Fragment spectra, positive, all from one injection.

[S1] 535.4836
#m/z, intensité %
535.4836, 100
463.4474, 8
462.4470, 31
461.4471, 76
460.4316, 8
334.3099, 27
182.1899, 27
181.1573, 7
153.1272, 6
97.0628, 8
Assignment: Unassigned. Retention time: 7.5 min.

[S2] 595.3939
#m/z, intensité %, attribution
299.2037, 17, 
298.2005, 100, C16H28NO4+
270.2055, 9, C15H28NO3+
256.1896, 5, C14H26NO3+
240.1952, 7, C14H26NO2+
198.1563, 8, 
197.1528, 68, C12H21O2+
155.1426, 11, C10H19O+
102.0545, 37, C4H8NO2+
Assignment: Ion formula C32H55N2O8+; adduct and structure open. Retention time: 6.0 min.

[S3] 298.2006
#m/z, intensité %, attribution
198.1565, 10, 
197.1528, 100, C12H21O2+ (C4H7NO2 lost)
155.1428, 17, C10H19O+ (C6H9NO3 lost)
113.0587, 5, C6H9O2+ (C10H19NO2 lost)
102.0542, 44, C4H8NO2+ (C12H20O2 lost)
95.0850, 14, C7H11+
85.1007, 9, C6H13+
81.0689, 6, C6H9+
74.0589, 11, C3H8NO+
71.0850, 8, C5H11+
Assignment: C16H27NO4, seen as [M+H]+. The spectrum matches 3-oxo-C12 homoserine lactone, CCCCCCCCCC(=O)CC(=O)NC1CCOC1=O (MSI level 2). Retention time: 6.0 min.

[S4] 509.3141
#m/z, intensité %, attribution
353.1308, 5, 
267.1551, 18, 
266.1513, 100, C16H21NNaO+
252.0856, 13, C13H13N2NaO2+•
251.0810, 12, 
Assignment: Ion formula C32H42N2NaO2+; adduct and structure open. Retention time: 5.5 min.

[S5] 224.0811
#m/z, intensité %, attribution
208.0578, 7, 
207.0546, 53, C13H7N2O+ (NH3 lost)
180.0629, 12, 
179.0597, 100, C12H7N2+ (CH3NO lost)
152.0493, 4, C11H6N+ (C2H4N2O lost)
Assignment: Ion formula C13H10N3O+; adduct and structure open. Retention time: 4.0 min.

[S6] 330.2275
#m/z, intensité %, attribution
313.2207, 14, 
312.2167, 41, C17H30NO4+ (H2O lost)
197.1532, 100, C12H21O2+ (C5H11NO3 lost)
158.0809, 44, C7H12NO3+ (C10H20O2 lost)
155.1423, 30, C10H19O+ (C7H13NO4 lost)
134.0804, 37, C5H12NO3+ (C12H20O2 lost)
116.0701, 15, C5H10NO2+
102.0552, 25, C4H8NO2+
98.0603, 18, C5H8NO+
74.0600, 30, C3H8NO+
Assignment: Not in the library, but it fragments like a known compound (CCCCCCCCCC(=O)CC(=O)NC(CCO)C(=O)O) offset by +14.0157 = +CH2. So [M+H]+ of C17H31NO5. Treat the relationship as a lead only. Retention time: 5.8 min.

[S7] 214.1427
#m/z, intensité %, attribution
203.9790, 11, 
196.1330, 20, 
113.0959, 40, C7H13O+ (C4H7NO2 lost)
102.0546, 100, C4H8NO2+ (C7H12O lost)
95.0847, 11, C7H11+ (C4H9NO3 lost)
85.1008, 53, C6H13+ (C5H7NO3 lost)
85.0277, 17, C4H5O2+ (C7H15NO lost)
84.0430, 15, 
74.0594, 35, C3H8NO+ (C8H12O2 lost)
74.0227, 17, C2H4NO2+ (C9H16O lost)
Assignment: [M+H]+ of C11H19NO3. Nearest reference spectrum C7-HSL, CCCCCCC(=O)NC1CCOC1=O; the fit is partial, so an isomer is as likely. Retention time: 4.0 min.

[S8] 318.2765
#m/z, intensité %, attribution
318.2801, 18, precursor
264.2199, 8, 
263.2212, 15, 
262.2158, 100, C17H28NO+ (C4H8 lost)
177.1136, 7, 
176.1064, 11, C11H14NO+ (C10H22 lost)
Assignment: Ion formula C21H36NO+; adduct and structure open. Retention time: 9.5 min.

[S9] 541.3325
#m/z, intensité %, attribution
541.3329, 100, precursor
396.2803, 2, 
395.2775, 5, C23H39O5+ (C4H11NaO4 lost)
358.1927, 3, 
357.1873, 11, 
304.1098, 2, 
212.1315, 3, 
211.1298, 10, C10H20NaO3+
187.0563, 2, C6H12NaO5+
169.0463, 3, C6H10NaO4+
Assignment: Likely formula C27H50O9 ([M+Na]+, ion C27H50NaO9+). Retention time: 7.8 min.
Structure candidates for C27H50O9 [M+Na]+, most likely first: CCCCCCCCC(CC(=O)O)OC(=O)CC(CCCCCCC)OC1OC(C)C(O)C(O)C1O (in silico): 14% | CCCCCCCC(CC(=O)OC)OC(=O)CC(CCCCCCC)OC1OC(C)C(O)C(O)C1O (in silico): 5% | not listed: 81%

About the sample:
MS platform: impact
Study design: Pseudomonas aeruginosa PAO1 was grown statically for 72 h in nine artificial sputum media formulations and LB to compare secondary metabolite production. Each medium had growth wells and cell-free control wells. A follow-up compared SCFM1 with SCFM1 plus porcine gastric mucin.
Run type: standard
Material: PA mix standards: phenazines, quinolones, homoserine lactones, rhamnolipids
Time: 72 h
Setting: static 24-well plate, 37 C
Title: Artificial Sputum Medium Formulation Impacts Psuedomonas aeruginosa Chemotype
Keywords: artificial sputum medium, ASM, Biofilm
